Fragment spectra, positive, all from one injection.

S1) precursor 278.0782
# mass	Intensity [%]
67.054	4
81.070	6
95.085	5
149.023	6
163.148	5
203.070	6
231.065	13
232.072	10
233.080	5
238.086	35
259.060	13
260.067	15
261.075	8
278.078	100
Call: Ion C15H13NNaO3+, likely [M+Na]+ of C15H13NO3; structure open. (p = 0.98). RT = 0.5 min.
Peaks:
- 67.054 C5H7+
- 81.070 C6H9+
- 149.023 C8H5O3+
- 203.070 C12H11O3+
- 231.065 C14H10NNaO+•
- 232.072 C14H11NNaO+
- 233.080 C14H12NNaO+•
- 238.086 C15H12NO2+
- 260.067 C15H11NNaO2+
- 261.075 C15H12NNaO2+•
- 278.078 C15H13NNaO3+ (precursor)

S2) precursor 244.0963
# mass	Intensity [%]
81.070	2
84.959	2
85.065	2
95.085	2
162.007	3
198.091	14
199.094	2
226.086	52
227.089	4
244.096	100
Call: Ion C14H14NO3+, likely [M+H]+ of C14H13NO3; structure open. (p = 0.92). RT = 0.9 min.
Structure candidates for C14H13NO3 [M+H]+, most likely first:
- Pyrenoline B, Cc1cc2cc3c(c(O)c2cn1)C(=O)CCC3O: 10%
- O=C1C=C2C=CC(O)CC23c2ccoc2CCN13: 5%
- none of these: 85%
Peaks:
- 198.091 C13H12NO+
- 226.086 C14H12NO2+
- 244.096 C14H14NO3+ (precursor)

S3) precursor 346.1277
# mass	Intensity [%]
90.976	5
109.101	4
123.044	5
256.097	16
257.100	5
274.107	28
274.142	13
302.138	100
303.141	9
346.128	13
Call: The ion is C18H20NO6+. (p = 0.97). RT = 1.2 min.
Peaks:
- 109.101 C8H13+
- 123.044 C7H7O2+
- 256.097 C15H14NO3+
- 274.107 C15H16NO4+
- 274.142 C16H20NO3+
- 302.138 C17H20NO4+
- 346.128 C18H20NO6+ (precursor)

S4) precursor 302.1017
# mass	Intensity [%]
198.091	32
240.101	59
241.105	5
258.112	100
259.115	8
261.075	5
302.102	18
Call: Ion formula probably C16H16NO5+. This ion alone may not settle the call. (p = 0.85). RT = 1.4 min.
Peaks:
- 198.091 C13H12NO+
- 240.101 C15H14NO2+
- 258.112 C15H16NO3+
- 261.075 C14H13O5+
- 302.102 C16H16NO5+ (precursor)

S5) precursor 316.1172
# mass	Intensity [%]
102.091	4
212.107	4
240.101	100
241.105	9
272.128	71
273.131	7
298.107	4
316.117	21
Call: Ion formula probably C17H18NO5+. (p = 0.52). RT = 2.4 min.
Peaks:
- 240.101 C15H14NO2+
- 272.128 C16H18NO3+
- 316.117 C17H18NO5+ (precursor)

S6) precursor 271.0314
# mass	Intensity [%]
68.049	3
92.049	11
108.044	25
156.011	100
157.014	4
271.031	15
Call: Putatively sulfamethizole (C9H10N4O2S2, [M+H]+): N(c1nnc(C)s1)S(=O)(=O)c1ccc(N)cc1. (Benzenoids / Benzene and substituted derivatives). RT = 2.5 min.
Peaks:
- 92.049 C6H6N+ (piece *c1ccc(N)cc1)
- 108.044 C6H6NO+
- 156.011 C6H6NO2S+ (piece *S(=O)(=O)c1ccc(N)cc1)
- 271.031 C9H11N4O2S2+ (precursor)

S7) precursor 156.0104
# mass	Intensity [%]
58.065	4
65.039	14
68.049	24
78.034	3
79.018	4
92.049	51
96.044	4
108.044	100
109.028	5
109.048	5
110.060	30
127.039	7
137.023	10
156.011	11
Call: C6H7NO3S, seen as [M+H-H2O]+; assigned to Sulfanilic acid, Nc1ccc(S(=O)(=O)O)cc1. Class: Benzene and substituted derivatives. (p = 0.97). RT = 2.5 min.
Structure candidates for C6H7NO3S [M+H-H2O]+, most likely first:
- Sulfanilic acid, Nc1ccc(S(=O)(=O)O)cc1: 97%
- none of these: 3%
Peaks:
- 65.039 C5H5+
- 68.049 C4H6N+
- 79.018 C5H3O+
- 92.049 C6H6N+ (piece *c1ccc(N)cc1)
- 96.044 C5H6NO+
- 108.044 C6H6NO+
- 109.028 C6H5O2+
- 156.011 C6H6NO2S+ (precursor)

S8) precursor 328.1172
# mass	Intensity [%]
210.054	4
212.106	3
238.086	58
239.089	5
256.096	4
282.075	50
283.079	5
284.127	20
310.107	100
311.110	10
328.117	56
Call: Ion C18H18NO5+, likely [M+H]+ of C18H17NO5; structure open. (p = 0.98). RT = 2.6 min.
Peaks:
- 238.086 C15H12NO2+
- 282.075 C16H12NO4+
- 284.127 C17H18NO3+
- 310.107 C18H16NO4+
- 328.117 C18H18NO5+ (precursor)

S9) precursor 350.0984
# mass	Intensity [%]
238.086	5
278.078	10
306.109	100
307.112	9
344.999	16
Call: Ion C18H17NNaO5+, likely [M+Na]+ of C18H17NO5; structure open. This ion alone may not settle the call. (p = 0.90). RT = 2.6 min.
Peaks:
- 238.086 C15H12NO2+
- 278.078 C15H13NNaO3+
- 306.109 C17H17NNaO3+

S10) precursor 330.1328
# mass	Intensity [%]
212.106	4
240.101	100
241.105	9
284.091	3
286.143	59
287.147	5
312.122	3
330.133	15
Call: Ion C18H20NO5+, likely [M+H]+ of C18H19NO5; structure open. (p = 0.74). RT = 2.8 min.
Peaks:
- 240.101 C15H14NO2+
- 286.143 C17H20NO3+
- 330.133 C18H20NO5+ (precursor)

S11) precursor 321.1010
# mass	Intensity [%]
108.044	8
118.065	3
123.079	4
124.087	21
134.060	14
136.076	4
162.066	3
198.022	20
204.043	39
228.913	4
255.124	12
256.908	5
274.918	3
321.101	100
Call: C14H16N4O3S, [M+H]+: N4-Acetylsulfamethazine or an isomer (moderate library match). CC(O)=Nc1ccc(S(=O)(=O)Nc2nc(C)cc(C)n2)cc1. Class: Benzenoids / Benzene and substituted derivatives. RT = 2.9 min.
Peaks:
- 118.065 C8H8N+
- 124.087 C6H10N3+
- 134.060 C8H8NO+
- 136.076 C8H10NO+
- 162.066 C8H8N3O+
- 198.022 C8H8NO3S+
- 204.043 C6H10N3O3S+
- 255.124 C14H15N4O+
- 321.101 C14H17N4O3S+ (precursor)

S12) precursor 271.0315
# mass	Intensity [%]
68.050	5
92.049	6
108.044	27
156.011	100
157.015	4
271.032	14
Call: [M+H]+ of sulfamethizole (C9H10N4O2S2); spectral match. Cc1nnc(NS(=O)(=O)c2ccc(N)cc2)s1. (Benzene and substituted derivatives). RT = 2.9 min.
Peaks:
- 92.049 C6H6N+ (piece *c1ccc(N)cc1)
- 108.044 C6H6NO+
- 156.011 C6H6NO2S+ (piece *S(=O)(=O)c1ccc(N)cc1)
- 271.032 C9H11N4O2S2+ (precursor)

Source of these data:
Mass spectrometer: Q Exactive
Run type: standard
Method: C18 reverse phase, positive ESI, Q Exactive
Extract: ethyl acetate
Project: Chemical and Genetic Fungal Diversity
Accession: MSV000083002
